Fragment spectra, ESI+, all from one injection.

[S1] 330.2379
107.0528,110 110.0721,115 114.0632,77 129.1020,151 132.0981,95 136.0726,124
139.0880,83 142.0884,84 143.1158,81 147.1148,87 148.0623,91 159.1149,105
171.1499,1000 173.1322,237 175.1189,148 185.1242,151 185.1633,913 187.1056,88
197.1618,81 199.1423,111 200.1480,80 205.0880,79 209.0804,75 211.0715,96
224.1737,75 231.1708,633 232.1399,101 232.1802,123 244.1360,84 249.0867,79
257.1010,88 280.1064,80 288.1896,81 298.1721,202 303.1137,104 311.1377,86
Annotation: Fragments: 231.1708 C11H23N2O3+, 185.1633 C10H21N2O+, 173.1322 C13H17+, 171.1499 C9H19N2O+. Ion C16H32N3O4+, likely [M+H]+ of C16H31N3O4; structure open. (p = 0.96). tR 3.5 min.
Structure candidates for C16H31N3O4 [M+H]+, most likely first: Val-Val-Ile, CCC(C)C(NC(=O)C(NC(=O)C(N)C(C)C)C(C)C)C(=O)O 0.25; Val-Ile-Val, CCC(C)C(NC(=O)C(N)C(C)C)C(=O)NC(C(=O)O)C(C)C 0.09; Val-Val-Leu, CC(C)CC(NC(=O)C(NC(=O)C(N)C(C)C)C(C)C)C(=O)O 0.06; other 0.60

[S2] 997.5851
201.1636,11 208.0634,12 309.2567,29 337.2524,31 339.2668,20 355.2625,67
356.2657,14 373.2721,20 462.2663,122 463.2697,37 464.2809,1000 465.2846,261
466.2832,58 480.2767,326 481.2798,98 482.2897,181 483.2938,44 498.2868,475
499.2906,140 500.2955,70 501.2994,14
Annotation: Not annotated. tR 4.3 min.

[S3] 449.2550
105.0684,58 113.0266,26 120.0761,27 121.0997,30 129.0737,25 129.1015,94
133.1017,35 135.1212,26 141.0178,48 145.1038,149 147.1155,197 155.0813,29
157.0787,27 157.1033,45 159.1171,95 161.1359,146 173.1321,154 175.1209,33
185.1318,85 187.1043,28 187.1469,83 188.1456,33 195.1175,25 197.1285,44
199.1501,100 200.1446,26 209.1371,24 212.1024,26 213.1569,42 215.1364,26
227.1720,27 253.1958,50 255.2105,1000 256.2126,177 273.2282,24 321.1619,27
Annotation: Main product ions: 255.2105 C19H27+, 173.1321 C13H17+, 147.1155 C11H15+. Composition C25H37O7+; not identified further. Class: Steroids and steroid derivatives. (p = 0.99). tR 3.6 min.
Structure candidates for C25H38O8 [M+H-H2O]+, most likely first: Androsterone glucuronide, CC12CCC3C(CCC4CC(OC5OC(C(=O)O)C(O)C(O)C5O)CCC43C)C1CCC2=O 0.30; 5alpha-dihydrotestosterone 17-O-(beta-glucuronate), CC12CCC(=O)CC1CCC1C2CCC2(C)C(OC3OC(C(=O)O)C(O)C(O)C3O)CCC12 0.12; other 0.58

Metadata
Source given for the study: animalia
MS platform: maXis
Preparation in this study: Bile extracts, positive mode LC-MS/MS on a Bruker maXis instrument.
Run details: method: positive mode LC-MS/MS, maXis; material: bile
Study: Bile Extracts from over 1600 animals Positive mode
